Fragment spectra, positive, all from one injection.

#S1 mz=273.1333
95.0853; 519 <C7H11+> | 107.0854; 866 <C8H11+> | 111.0439; 464 <C6H7O2+> | 111.0803; 416 <C7H11O+> | 121.0646; 453 <C8H9O+> | 125.0959; 394 <C8H13O+> | 135.0803; 999 <C9H11O+> | 163.0752; 895 <C10H11O2+> | 171.1014; 629 <C9H15O3+> | 177.0908; 610 <C11H13O2+> | 185.0959; 422 | 205.0859; 396 <C12H13O3+> | 213.0909; 543 | 213.1273; 448
Call: Ion C13H21O6+, likely [M+H]+ of C13H20O6; structure open. (p = 0.97). tR 7.0 min.

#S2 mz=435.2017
243.1015; 475 <C15H15O3+> | 271.1328; 590 <C17H19O3+> | 281.1172; 477 | 285.1121; 502 <C17H17O4+> | 299.1276; 661 <C18H19O4+> | 313.1433; 593 <C19H21O4+> | 327.1226; 796 | 345.1332; 779 <C19H21O6+> | 359.1488; 811 <C20H23O6+> | 377.1595; 843 <C20H25O7+> | 387.1440; 670 <C21H23O7+> | 405.1548; 999 <C21H25O8+> | 419.1697; 848 <C22H27O8+> | 419.2061; 499
Call: Ion formula C23H31O8+; adduct and structure open. (p = 0.96). tR 7.0 min.

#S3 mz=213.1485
91.0542; 377 <C7H7+> | 93.0698; 428 <C7H9+> | 97.0647; 410 <C6H9O+> | 107.0855; 234 <C8H11+> | 111.0804; 385 <C7H11O+> | 119.0855; 999 <C9H11+> | 133.1012; 218 <C10H13+> | 135.0804; 233 <C9H11O+> | 135.1169; 453 <C10H15+> | 137.0961; 223 <C9H13O+> | 159.1169; 283 <C12H15+> | 177.1274; 527 <C12H17O+> | 185.0961; 218 | 195.1380; 480 <C12H19O2+>
Call: Ion formula C12H21O3+; adduct and structure open. (p = 1.00). tR 7.0 min.

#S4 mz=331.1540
211.1116; 261 <C15H15O+> | 225.0909; 216 <C15H13O2+> | 225.1272; 253 <C16H17O+> | 239.1066; 223 <C16H15O2+> | 243.1014; 224 <C15H15O3+> | 243.1379; 235 <C16H19O2+> | 253.1224; 229 <C17H17O2+> | 257.1172; 254 <C16H17O3+> | 271.0965; 303 <C16H15O4+> | 271.1329; 407 <C17H19O3+> | 285.1486; 270 <C18H21O3+> | 299.1281; 221 <C18H19O4+> | 313.1435; 258 <C19H21O4+> | 331.1540; 999 <C19H23O5+ precursor>
Call: Ion formula C19H23O5+; adduct and structure open. (p = 1.00). tR 7.0 min.

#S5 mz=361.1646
213.0909; 198 <C14H13O2+> | 227.1066; 237 <C15H15O2+> | 241.1221; 318 <C16H17O2+> | 255.1015; 224 <C16H15O3+> | 255.1379; 260 <C17H19O2+> | 269.1171; 211 <C17H17O3+> | 283.0964; 185 <C17H15O4+> | 283.1331; 303 <C18H19O3+> | 301.1070; 239 <C17H17O5+> | 301.1436; 349 <C18H21O4+> | 315.1591; 261 <C19H23O4+> | 329.1389; 250 <C19H21O5+> | 343.1541; 310 <C20H23O5+> | 361.1649; 999 <C20H25O6+ precursor>
Call: Ion formula C20H25O6+; adduct and structure open. May be an in-source fragment. (p = 1.00). tR 7.0 min.

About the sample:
Mass spectrometer: Orbitrap Fusion Lumos
Preparation in this study: Solid-phase extracted (PPL) marine DOM and algal extracts, reversed-phase LC-MS/MS in positive mode on Orbitrap Fusion Lumos.
Method: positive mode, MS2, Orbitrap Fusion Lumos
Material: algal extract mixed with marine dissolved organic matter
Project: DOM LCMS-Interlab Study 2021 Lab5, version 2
